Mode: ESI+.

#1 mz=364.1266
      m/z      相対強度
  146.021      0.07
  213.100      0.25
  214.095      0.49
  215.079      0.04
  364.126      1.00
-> Ion formula C18H19N3NaO4+; adduct and structure open. Confidence 0.99. Eluted at 214 s.
Annotated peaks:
  146.021 C6H5NNaO2+
  213.100 C11H14N2NaO+
  214.095 C10H13N3NaO+
  215.079 C10H12N2NaO2+
  364.126 precursor

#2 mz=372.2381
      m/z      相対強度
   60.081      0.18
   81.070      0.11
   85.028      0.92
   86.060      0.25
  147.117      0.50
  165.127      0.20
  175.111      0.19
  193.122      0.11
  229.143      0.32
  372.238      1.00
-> Fragments are those of a acylcarnitine. Mass fits CAR 12:2;O2, C19H33NO6, as [M+H]+. Eluted at 216 s.
Annotated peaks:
  60.081 C3H10N+
  81.070 C6H9+
  85.028 C4H5O2+
  86.060 C4H8NO+
  147.117 C11H15+
  165.127 C11H17O+
  175.111 C12H15O+
  193.122 C12H17O2+
  229.143 C12H21O4+
  372.238 precursor

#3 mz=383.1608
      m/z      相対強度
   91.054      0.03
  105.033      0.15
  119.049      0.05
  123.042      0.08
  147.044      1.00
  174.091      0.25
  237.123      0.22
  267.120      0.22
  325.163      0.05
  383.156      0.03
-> Ion C21H23N2O5+, likely [M+H]+ of C21H22N2O5; structure open. Confidence 0.98. Eluted at 219 s.
Annotated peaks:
  105.033 C7H5O+
  119.049 C8H7O+
  147.044 C9H7O2+
  174.091 C11H12NO+
  237.123 C12H17N2O3+
  383.156 precursor
Candidates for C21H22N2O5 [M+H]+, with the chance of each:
  O=C(C=Cc1ccc(O)cc1)NC(CCCNC(=O)c1ccccc1)C(=O)O (in silico) (8%)
  O=C(C=Cc1ccc(O)cc1)NCCCC(NC(=O)c1ccccc1)C(=O)O (in silico) (7%)
  other (85%)

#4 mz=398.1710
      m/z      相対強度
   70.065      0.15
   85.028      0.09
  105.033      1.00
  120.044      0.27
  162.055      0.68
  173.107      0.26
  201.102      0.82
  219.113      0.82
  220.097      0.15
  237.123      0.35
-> Ion C21H24N3O5+, likely [M+H]+ of C21H23N3O5; structure open. Confidence 0.88. Eluted at 220 s.
Annotated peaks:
  70.065 C4H8N+
  85.028 C4H5O2+
  105.033 C7H5O+
  120.044 C7H6NO+
  162.055 C9H8NO2+
  173.107 C11H13N2+
  201.102 C12H13N2O+
  219.113 C12H15N2O2+
  220.097 C12H14NO3+
  237.123 C12H17N2O3+

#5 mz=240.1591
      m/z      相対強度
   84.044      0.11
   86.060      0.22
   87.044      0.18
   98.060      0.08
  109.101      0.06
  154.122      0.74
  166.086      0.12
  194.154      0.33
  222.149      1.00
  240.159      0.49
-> Ion C13H22NO3+, likely [M+H]+ of C13H21NO3; structure open. Confidence 0.80. Eluted at 220 s.
Annotated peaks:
  84.044 C4H6NO+
  86.060 C4H8NO+
  87.044 C4H7O2+
  98.060 C5H8NO+
  109.101 C8H13+
  154.122 C9H16NO+ (C4H6O2 lost)
  166.086 C9H12NO2+ (C4H10O lost)
  194.154 C12H20NO+ (CH2O2 lost)
  222.149 C13H20NO2+ (H2O lost)
  240.159 precursor

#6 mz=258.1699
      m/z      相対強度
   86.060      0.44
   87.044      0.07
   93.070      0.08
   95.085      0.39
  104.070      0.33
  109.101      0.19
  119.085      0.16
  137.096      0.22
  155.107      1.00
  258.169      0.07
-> Ion C13H24NO4+, likely [M+H]+ of C13H23NO4; structure open. Confidence 0.88. Eluted at 221 s.
Annotated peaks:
  86.060 C4H8NO+
  87.044 C4H7O2+
  93.070 C7H9+
  95.085 C7H11+
  104.070 C4H10NO2+
  109.101 C8H13+
  119.085 C9H11+
  137.096 C9H13O+
  155.107 C9H15O2+
  258.169 precursor

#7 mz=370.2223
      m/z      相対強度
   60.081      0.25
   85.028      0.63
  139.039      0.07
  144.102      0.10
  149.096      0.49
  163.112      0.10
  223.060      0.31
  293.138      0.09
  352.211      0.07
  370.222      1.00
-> Level 3: CAR 12:3;O2 | C19H31NO6 | [M+H]+. Eluted at 223 s.
Annotated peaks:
  60.081 C3H10N+
  85.028 C4H5O2+
  139.039 C7H7O3+
  144.102 C7H14NO2+
  149.096 C10H13O+
  163.112 C11H15O+
  293.138 C16H21O5+ (C3H11NO lost)
  352.211 C19H30NO5+ (H2O lost)
  370.222 precursor

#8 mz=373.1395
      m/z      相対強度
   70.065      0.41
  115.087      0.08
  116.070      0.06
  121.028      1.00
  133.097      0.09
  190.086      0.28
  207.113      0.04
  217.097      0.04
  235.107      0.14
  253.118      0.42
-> Ion C19H21N2O6+, likely [M+H]+ of C19H20N2O6; structure open. Confidence 0.99. Eluted at 223 s.
Annotated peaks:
  70.065 C4H8N+
  115.087 C5H11N2O+
  116.070 C5H10NO2+
  121.028 C7H5O2+
  133.097 C5H13N2O2+
  190.086 C11H12NO2+
  235.107 C12H15N2O3+
  253.118 C12H17N2O4+
Candidates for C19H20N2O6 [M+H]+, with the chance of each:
  2,5-bis[(2-hydroxybenzoyl)amino]pentanoic acid, O=C(NCCCC(NC(=O)c1ccccc1O)C(=O)O)c1ccccc1O (14%)
  2,5-bis[(4-hydroxybenzoyl)amino]pentanoic acid, O=C(NCCCC(NC(=O)c1ccc(O)cc1)C(=O)O)c1ccc(O)cc1 (4%)
  other (82%)

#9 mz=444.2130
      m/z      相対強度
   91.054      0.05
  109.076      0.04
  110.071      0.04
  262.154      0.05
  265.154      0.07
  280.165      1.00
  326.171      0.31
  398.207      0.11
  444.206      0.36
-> Tentative composition C23H30N3O6+. Confidence 0.75. Eluted at 225 s.
Annotated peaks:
  91.054 C7H7+
  262.154 C14H20N3O2+
  265.154 C14H21N2O3+
  280.165 C14H22N3O3+
  326.171 C15H24N3O5+
  398.207 C22H28N3O4+ (CH2O2 lost)

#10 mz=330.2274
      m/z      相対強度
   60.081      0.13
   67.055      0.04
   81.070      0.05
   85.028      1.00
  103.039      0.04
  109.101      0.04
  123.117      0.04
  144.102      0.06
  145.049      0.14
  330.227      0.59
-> [M+H]+ of CAR 10:1;O, C17H31NO5 (rule-based lipid annotation). Eluted at 227 s.
Annotated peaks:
  60.081 C3H10N+
  81.070 C6H9+
  85.028 C4H5O2+
  103.039 C4H7O3+
  109.101 C8H13+
  123.117 C9H15+
  144.102 C7H14NO2+
  145.049 C6H9O4+
  330.227 precursor

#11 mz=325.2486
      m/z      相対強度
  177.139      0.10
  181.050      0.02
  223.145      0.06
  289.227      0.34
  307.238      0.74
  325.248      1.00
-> Ion C18H33N2O3+, likely [M+H]+ of C18H32N2O3; structure open. Confidence 0.89. Eluted at 227 s.
Annotated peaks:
  177.139 C11H17N2+
  223.145 C12H19N2O2+
  289.227 C18H29N2O+ (2 H2O lost)
  307.238 C18H31N2O2+ (H2O lost)
  325.248 precursor

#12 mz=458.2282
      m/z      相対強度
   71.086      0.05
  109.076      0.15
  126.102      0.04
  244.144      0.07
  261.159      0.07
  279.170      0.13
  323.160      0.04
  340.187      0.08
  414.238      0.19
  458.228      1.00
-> Ion C24H32N3O6+, likely [M+H]+ of C24H31N3O6; structure open. Confidence 0.82. Eluted at 228 s.
Annotated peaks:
  71.086 C5H11+
  109.076 C6H9N2+
  126.102 C6H12N3+
  244.144 C14H18N3O+
  261.159 C15H21N2O2+
  279.170 C15H23N2O3+
  323.160 C16H23N2O5+
  340.187 C16H26N3O5+
  414.238 C23H32N3O4+ (CO2 lost)
  458.228 precursor

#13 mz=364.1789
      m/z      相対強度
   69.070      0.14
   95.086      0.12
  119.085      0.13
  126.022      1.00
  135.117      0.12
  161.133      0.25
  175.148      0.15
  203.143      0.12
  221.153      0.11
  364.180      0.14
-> Tentative composition C16H30NO6S+. Confidence 0.54. Eluted at 229 s.
Annotated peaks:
  69.070 C5H9+
  95.086 C7H11+
  119.085 C9H11+
  126.022 C2H8NO3S+
  135.117 C10H15+
  161.133 C12H17+
  175.148 C13H19+
  203.143 C14H19O+
  221.153 C14H21O2+
  364.180 precursor

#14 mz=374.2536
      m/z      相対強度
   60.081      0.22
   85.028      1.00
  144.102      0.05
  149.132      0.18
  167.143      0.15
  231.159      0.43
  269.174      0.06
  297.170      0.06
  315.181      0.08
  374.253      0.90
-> Level 3: CAR 12:1;O2 | C19H35NO6 | [M+H]+. Only the carbons, unsaturation and extra oxygens of the chain are known. Eluted at 233 s.
Annotated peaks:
  60.081 C3H10N+
  85.028 C4H5O2+
  144.102 C7H14NO2+
  149.132 C11H17+
  167.143 C11H19O+
  231.159 C12H23O4+
  269.174 C15H25O4+
  297.170 C16H25O5+ (C3H11NO lost)
  315.181 C16H27O6+ (C3H9N lost)
  374.253 precursor

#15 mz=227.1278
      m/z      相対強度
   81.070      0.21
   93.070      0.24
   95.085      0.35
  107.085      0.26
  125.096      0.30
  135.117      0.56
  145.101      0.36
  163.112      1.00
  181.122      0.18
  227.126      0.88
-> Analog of Dodecanedioic acid (O=C(O)CCCCCCCCCCC(=O)O); mass difference -4.0313, -H4. Formula C12H18O4, [M+H]+. The formula is firmer than the structure. Eluted at 235 s.
Annotated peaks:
  81.070 C6H9+
  93.070 C7H9+
  95.085 C7H11+
  107.085 C8H11+
  125.096 C8H13O+
  135.117 C10H15+ (C2H4O4 lost)
  145.101 C11H13+ (CH6O4 lost)
  163.112 C11H15O+ (CH2O2 + H2O lost)
  181.122 C11H17O2+ (CH2O2 lost)
  227.126 precursor

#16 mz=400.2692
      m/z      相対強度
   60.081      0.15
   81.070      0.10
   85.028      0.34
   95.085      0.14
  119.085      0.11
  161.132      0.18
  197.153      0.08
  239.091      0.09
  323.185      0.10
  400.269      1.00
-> Lipid: CAR 14:2;O2 (C21H37NO6, [M+H]+). Eluted at 241 s.
Annotated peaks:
  60.081 C3H10N+
  81.070 C6H9+
  85.028 C4H5O2+
  95.085 C7H11+
  119.085 C9H11+
  161.132 C12H17+
  197.153 C12H21O2+
  323.185 C18H27O5+ (C3H11NO lost)
  400.269 precursor

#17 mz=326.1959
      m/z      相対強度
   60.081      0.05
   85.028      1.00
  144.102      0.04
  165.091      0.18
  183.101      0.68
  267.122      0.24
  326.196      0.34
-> Lipid: CAR 10:3;O (C17H27NO5, [M+H]+). Eluted at 242 s.
Annotated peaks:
  60.081 C3H10N+
  85.028 C4H5O2+
  165.091 C10H13O2+
  183.101 C10H15O3+
  267.122 C14H19O5+ (C3H9N lost)
  326.196 precursor

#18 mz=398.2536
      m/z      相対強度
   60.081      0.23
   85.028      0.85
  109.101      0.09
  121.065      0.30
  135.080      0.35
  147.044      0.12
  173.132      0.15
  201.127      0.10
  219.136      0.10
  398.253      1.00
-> [M+H]+ of CAR 14:3;O2, C21H35NO6 (rule-based lipid annotation). Eluted at 242 s.
Annotated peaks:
  60.081 C3H10N+
  85.028 C4H5O2+
  109.101 C8H13+
  121.065 C8H9O+
  135.080 C9H11O+
  147.044 C9H7O2+
  173.132 C13H17+
  201.127 C14H17O+
  398.253 precursor

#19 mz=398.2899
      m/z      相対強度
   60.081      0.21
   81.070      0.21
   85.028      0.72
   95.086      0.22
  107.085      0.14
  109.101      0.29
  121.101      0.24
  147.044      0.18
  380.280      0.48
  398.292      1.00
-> Fragments are those of a acylcarnitine. Mass fits CAR 15:2;O, C22H39NO5, as [M+H]+. Eluted at 250 s.
Annotated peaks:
  60.081 C3H10N+
  81.070 C6H9+
  85.028 C4H5O2+
  95.086 C7H11+
  107.085 C8H11+
  109.101 C8H13+
  121.101 C9H13+
  147.044 C9H7O2+
  380.280 C22H38NO4+ (H2O lost)
  398.292 precursor

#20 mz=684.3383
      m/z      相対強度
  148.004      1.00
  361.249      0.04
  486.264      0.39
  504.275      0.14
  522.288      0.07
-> Ion C32H55NNaO11S+, likely [M+Na]+ of C32H55NO11S; structure open. Class: Steroids and steroid derivatives. Confidence 0.96. Eluted at 251 s.
Annotated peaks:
  486.264 C26H41NNaO4S+
  504.275 C26H43NNaO5S+
Candidates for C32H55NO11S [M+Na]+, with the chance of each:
  CC(CCC(=O)NCCS(=O)(=O)O)C1CCC2C3CCC4CC(OC5OC(CO)C(O)C(O)C5O)CCC4(C)C3CC(O)C12C (in silico) (13%)
  CC(CCC(=O)NCCS(=O)(=O)O)C1CCC2C3C(O)CC4CC(OC5OC(CO)C(O)C(O)C5O)CCC4(C)C3CCC12C (in silico) (4%)
  other (83%)

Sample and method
Source given for the study: environmental samples
MS platform: Q Exactive
Study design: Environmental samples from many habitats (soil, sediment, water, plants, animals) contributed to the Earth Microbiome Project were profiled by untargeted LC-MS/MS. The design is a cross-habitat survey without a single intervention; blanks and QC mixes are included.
Preparation in this study: Extraction in 7:3 MeOH:water (bulk) or 9:1 ethanol:water (swabs), Oasis HLB SPE, Vanquish UHPLC Kinetex C18, Q Exactive positive-mode DDA.
Method: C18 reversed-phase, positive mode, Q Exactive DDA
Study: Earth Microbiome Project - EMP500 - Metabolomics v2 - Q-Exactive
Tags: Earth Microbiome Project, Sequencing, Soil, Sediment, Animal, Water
